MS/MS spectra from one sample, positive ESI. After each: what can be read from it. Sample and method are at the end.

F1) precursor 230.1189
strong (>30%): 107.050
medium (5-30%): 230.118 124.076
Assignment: The ion is C14H16NO2+. Confidence 1.00. Eluted at 244 s.

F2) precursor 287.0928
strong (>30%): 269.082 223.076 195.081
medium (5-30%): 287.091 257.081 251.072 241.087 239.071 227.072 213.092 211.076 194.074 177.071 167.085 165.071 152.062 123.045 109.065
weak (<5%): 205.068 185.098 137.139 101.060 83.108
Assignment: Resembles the [M+H]+ spectrum of Hydrangenol (O=C1OC(c2ccc(O)cc2)Cc2cccc(O)c21, m/z 257.0808); the precursor differs by +CH2O. Formula C16H14O5, [M+H]+. Treat the relationship as a lead only. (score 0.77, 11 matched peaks). Eluted at 245 s.

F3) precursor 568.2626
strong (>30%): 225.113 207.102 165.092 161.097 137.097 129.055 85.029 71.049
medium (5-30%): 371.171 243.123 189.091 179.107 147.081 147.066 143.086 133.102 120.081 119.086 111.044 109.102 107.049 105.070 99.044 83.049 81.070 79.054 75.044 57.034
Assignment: C24H42NO14+; most likely C24H38O14 as [M+NH4]+. No structure assigned. Confidence 0.99. Eluted at 246 s.

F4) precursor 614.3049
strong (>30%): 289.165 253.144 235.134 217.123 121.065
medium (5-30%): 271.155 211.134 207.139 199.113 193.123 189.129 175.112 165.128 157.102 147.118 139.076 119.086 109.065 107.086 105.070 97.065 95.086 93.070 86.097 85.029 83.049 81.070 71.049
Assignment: C26H48NO15+; most likely C26H44O15 as [M+NH4]+. No structure assigned. Likely class: Fatty Acyls. Confidence 0.97. Eluted at 248 s.

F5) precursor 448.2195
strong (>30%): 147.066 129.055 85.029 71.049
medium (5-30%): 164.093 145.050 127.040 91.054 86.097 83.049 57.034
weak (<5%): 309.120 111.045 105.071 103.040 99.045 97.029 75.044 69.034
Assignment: The ion is C20H34NO10+. Likely class: Organooxygen compounds. Confidence 1.00. Eluted at 251 s.

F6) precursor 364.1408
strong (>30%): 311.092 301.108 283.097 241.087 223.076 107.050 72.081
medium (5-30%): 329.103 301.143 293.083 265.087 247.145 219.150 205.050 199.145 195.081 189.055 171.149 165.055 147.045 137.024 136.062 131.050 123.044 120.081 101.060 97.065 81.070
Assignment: The ion is C18H22NO7+. Confidence 0.97. Eluted at 253 s.

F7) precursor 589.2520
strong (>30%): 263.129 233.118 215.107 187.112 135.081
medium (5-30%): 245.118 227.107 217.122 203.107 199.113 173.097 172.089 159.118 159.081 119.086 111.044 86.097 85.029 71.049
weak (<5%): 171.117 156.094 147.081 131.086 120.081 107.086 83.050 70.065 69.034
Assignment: The ion is C27H41O14+. Likely class: Prenol lipids. Confidence 1.00. Eluted at 253 s.

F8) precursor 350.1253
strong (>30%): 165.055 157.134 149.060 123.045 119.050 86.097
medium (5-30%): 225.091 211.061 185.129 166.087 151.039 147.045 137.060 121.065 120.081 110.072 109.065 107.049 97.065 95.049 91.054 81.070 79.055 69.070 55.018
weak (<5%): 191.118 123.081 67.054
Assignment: The ion is C17H20NO7+. Confidence 0.96. Eluted at 254 s.

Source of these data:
Source: Mus musculus
MS platform: Q Exactive
Study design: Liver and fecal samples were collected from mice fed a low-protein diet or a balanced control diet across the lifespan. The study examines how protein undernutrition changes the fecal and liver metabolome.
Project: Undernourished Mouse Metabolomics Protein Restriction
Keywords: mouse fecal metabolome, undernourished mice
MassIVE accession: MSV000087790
